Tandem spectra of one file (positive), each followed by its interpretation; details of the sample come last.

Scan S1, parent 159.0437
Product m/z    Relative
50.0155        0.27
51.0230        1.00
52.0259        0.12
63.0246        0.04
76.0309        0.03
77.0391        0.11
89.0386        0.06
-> Composition C10H7O2+; not identified further. It comes off at 1.0 min.
Assigned peaks: 51.0230 = C4H3+ | 77.0391 = C6H5+ (C4H2O2 lost) | 89.0386 = C7H5+ (C3H2O2 lost)

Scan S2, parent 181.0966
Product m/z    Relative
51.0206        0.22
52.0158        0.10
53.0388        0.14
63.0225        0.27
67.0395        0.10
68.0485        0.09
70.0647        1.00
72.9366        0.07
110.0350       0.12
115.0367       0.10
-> Composition C9H13N2O2+; not identified further. It comes off at 0.6 min.
Assigned peaks: 53.0388 = C4H5+ | 63.0225 = C5H3+ | 68.0485 = C4H6N+ | 70.0647 = C4H8N+

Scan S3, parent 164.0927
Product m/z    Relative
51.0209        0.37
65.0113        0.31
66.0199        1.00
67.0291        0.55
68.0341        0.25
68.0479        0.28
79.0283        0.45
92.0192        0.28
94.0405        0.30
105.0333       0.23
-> C7H10N5+; most likely C7H9N5 as [M+H]+. No structure assigned. It comes off at 0.5 min.
Assigned peaks: 67.0291 = C3H3N2+ (C4H7N3 lost) | 68.0479 = C4H6N+ (C3H4N4 lost) | 79.0283 = C4H3N2+ (C3H7N3 lost) | 94.0405 = C4H4N3+ (C3H6N2 lost)
Ranked candidates: 29% 6-dimethylaminopurine, CN(C)c1ncnc2nc[nH]c12 as [M+H]+ | 6% 3,9-dimethyladenine, Cn1cnc2c(N)nc[n+](C)c21 as [M]+ | 65% not listed

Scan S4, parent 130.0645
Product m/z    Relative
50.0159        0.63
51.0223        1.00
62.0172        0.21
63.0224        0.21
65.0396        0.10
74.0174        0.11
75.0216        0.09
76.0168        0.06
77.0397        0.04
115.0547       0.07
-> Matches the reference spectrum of Quinoline. Formula C9H7N, ion [M+H]+, structure c1ccc2ncccc2c1. Belongs to Quinolines and derivatives. It comes off at 1.2 min.
Assigned peaks: 51.0223 = C4H3+ (C5H5N lost) | 63.0224 = C5H3+ (C4H5N lost) | 77.0397 = C6H5+ phenyl

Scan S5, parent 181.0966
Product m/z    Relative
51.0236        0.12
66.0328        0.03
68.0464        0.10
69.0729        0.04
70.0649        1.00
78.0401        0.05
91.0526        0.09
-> Composition C9H13N2O2+; not identified further. It comes off at 0.6 min.
Assigned peaks: 51.0236 = C4H3+ | 70.0649 = C4H8N+ | 91.0526 = C7H7+ (C2H6N2O2 lost)

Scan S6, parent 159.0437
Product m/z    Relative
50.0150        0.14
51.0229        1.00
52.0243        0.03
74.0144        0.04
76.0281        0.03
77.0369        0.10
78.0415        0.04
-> Composition C10H7O2+; not identified further. It comes off at 1.0 min.
Assigned peaks: 51.0229 = C4H3+ | 77.0369 = C6H5+ (C4H2O2 lost)

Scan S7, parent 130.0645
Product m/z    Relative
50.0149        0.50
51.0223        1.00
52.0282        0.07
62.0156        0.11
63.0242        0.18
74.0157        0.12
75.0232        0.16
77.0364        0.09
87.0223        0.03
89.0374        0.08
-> Neutral formula C9H7N ([M+H]+); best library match Quinoline, SMILES c1ccc2ncccc2c1. A positional isomer or stereoisomer could give the same spectrum. Compound class: Quinolines and derivatives. It comes off at 1.2 min.
Assigned peaks: 51.0223 = C4H3+ (C5H5N lost) | 63.0242 = C5H3+ (C4H5N lost)

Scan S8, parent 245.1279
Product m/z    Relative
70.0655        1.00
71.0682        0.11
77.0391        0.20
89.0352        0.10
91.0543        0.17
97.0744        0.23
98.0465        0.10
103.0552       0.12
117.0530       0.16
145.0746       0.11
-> Composition C14H17N2O2+; not identified further. It comes off at 1.2 min.
Assigned peaks: 70.0655 = C4H8N+ | 77.0391 = C6H5+ | 89.0352 = C2H5N2O2+ | 91.0543 = C7H7+ | 97.0744 = C5H9N2+ | 103.0552 = C8H7+ | 145.0746 = C9H9N2+

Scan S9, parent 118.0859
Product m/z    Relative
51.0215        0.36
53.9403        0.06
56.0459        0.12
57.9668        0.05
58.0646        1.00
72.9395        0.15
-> Composition C5H12NO2+; not identified further. It comes off at 0.7 min.
Assigned peaks: 51.0215 = C4H3+ (CH9NO2 lost) | 58.0646 = C3H8N+ (C2H4O2 lost)

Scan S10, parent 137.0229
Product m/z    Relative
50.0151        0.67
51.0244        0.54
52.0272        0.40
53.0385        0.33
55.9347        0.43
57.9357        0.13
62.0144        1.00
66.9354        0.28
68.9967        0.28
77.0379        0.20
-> Composition C7H5O3+; not identified further. It comes off at 0.9 min.
Assigned peaks: 51.0244 = C4H3+ (C3H2O3 lost) | 53.0385 = C4H5+ (C3O3 lost) | 68.9967 = C3HO2+ (C4H4O lost)

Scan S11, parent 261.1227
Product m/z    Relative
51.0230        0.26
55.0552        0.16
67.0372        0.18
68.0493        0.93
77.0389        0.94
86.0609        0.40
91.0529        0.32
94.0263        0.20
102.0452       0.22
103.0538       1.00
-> C14H17N2O3+; most likely C14H16N2O3 as [M+H]+. No structure assigned. Class: Carboxylic acids and derivatives. It comes off at 1.0 min.
Assigned peaks: 51.0230 = C4H3+ | 55.0552 = C4H7+ | 68.0493 = C4H6N+ | 77.0389 = C6H5+ | 86.0609 = C4H8NO+ | 91.0529 = C7H7+ | 103.0538 = C8H7+
Ranked candidates for C14H16N2O3 [M+H]+: 32% cyclo(Phe-4-Hyp), O=C1C(Cc2ccccc2)N=C(O)C2CC(O)CN12 | 7% cyclo(-L-Phe-D-6-Hyp), O=C1C(Cc2ccccc2)N=C(O)C2(O)CCCN12 | 6% CC12CCC(=O)N1C(Cc1ccccc1)C(=O)N2O | 5% O=C1NC(Cc2ccccc2)C(=O)N2CCC(O)C12 | 50% not listed

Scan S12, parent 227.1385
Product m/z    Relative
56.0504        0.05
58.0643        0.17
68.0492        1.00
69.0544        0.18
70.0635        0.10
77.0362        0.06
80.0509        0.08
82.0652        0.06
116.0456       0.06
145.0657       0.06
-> C11H19N2O3+; most likely C11H18N2O3 as [M+H]+. No structure assigned. It comes off at 0.9 min.
Assigned peaks: 56.0504 = C3H6N+ | 58.0643 = C3H8N+ | 68.0492 = C4H6N+ | 70.0635 = C4H8N+ | 80.0509 = C5H6N+ | 82.0652 = C5H8N+ | 145.0657 = C10H9O+ (CH10N2O2 lost)
Ranked candidates for C11H18N2O3 [M+H]+: 10% CC(C)CC1NC(=O)C2C(O)CCN2C1=O | 9% cyclo(L-Leu-L-4-Hyp), CC(C)CC1NC(=O)C2CC(O)CN2C1=O | 6% CCC(C)C1NC(=O)C2C(O)CCN2C1=O | 4% CCC(C)C1NC(=O)C2CC(O)CN2C1=O | 71% not listed

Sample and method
Organism or sample type: Antarctic bacteria
MS platform: Agilent QTOF
Sample metadata: medium: CGA; treatment: lipopolysaccharide (LPS)
Study: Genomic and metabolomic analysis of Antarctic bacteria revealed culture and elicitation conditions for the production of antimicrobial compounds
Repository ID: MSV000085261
